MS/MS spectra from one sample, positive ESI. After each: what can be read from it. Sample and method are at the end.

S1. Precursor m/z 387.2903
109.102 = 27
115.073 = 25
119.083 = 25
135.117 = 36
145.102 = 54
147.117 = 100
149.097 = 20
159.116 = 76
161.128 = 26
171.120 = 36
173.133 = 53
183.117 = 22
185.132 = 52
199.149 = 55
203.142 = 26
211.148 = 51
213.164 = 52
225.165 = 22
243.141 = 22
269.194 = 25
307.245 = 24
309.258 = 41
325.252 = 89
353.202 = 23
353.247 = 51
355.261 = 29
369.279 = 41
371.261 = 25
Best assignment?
Ion formula C25H39O3+; adduct and structure open. Likely class: Steroids and steroid derivatives. Confidence 1.00. Retention 5.9 min.

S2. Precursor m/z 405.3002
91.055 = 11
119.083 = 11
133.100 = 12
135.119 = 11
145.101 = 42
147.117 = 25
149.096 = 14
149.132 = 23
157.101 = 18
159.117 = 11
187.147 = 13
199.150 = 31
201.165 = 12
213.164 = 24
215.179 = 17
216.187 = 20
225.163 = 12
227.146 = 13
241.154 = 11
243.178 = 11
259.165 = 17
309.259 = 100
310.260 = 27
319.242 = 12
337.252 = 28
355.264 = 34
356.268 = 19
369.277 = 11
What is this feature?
Fragments: 355.264 C24H35O2+, 309.259 C23H33+, 145.101 C11H13+. [M+H]+ of C25H40O4. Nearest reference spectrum methyl (3alpha)-3-hydroxy-12-oxocholan-24-oate, COC(=O)CCC(C)C1CCC2C3CCC4CC(O)CCC4(C)C3CC(=O)C12C; the fit is partial, so an isomer is as likely. Retention 6.7 min.

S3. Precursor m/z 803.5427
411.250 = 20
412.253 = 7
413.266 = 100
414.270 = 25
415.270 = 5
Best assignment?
Ion formula C48H76NaO8+; adduct and structure open. Likely class: Steroids and steroid derivatives. Confidence 1.00. Retention 5.8 min.

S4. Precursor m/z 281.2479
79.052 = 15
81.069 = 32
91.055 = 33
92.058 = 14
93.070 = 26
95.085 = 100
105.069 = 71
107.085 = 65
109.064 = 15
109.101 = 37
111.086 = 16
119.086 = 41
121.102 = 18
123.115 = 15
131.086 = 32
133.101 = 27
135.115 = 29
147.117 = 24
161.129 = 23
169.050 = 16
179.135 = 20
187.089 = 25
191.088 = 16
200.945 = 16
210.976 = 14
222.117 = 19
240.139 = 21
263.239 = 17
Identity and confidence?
Fragment formulas: 105.069 C8H9+, 95.085 C7H11+. Ion formula C18H33O2+; adduct and structure open. Confidence 0.99. Retention 6.7 min.
Ranked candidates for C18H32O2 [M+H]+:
- CCCCCCC1OCC2(CO)C(C)C=C(C)C1C2C: 6%
- CC1CCC2(C)C3C1(C)OC(C)(C)C3(C)CCC2(C)O: 4%
- none of these: 90%

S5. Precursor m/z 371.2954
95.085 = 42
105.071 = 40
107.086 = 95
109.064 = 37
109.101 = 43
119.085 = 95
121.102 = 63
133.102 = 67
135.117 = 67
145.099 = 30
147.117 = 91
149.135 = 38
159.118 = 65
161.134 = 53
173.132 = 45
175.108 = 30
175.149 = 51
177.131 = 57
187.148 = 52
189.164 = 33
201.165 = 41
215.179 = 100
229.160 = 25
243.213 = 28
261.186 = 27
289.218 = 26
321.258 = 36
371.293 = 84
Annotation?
Peaks explained: 215.179 C16H23+, 119.085 C9H11+. Ion formula C25H39O2+; adduct and structure open. Likely class: Steroids and steroid derivatives. Confidence 1.00. Retention 7.0 min.

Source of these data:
Organism or sample type: Mus musculus
MS platform: maXis
Material: feces
Method: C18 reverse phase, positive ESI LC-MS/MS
Time: day after treatment: d8
Treatment stage: Post-treatment
Treatment: pHMO in drinking water
Accession: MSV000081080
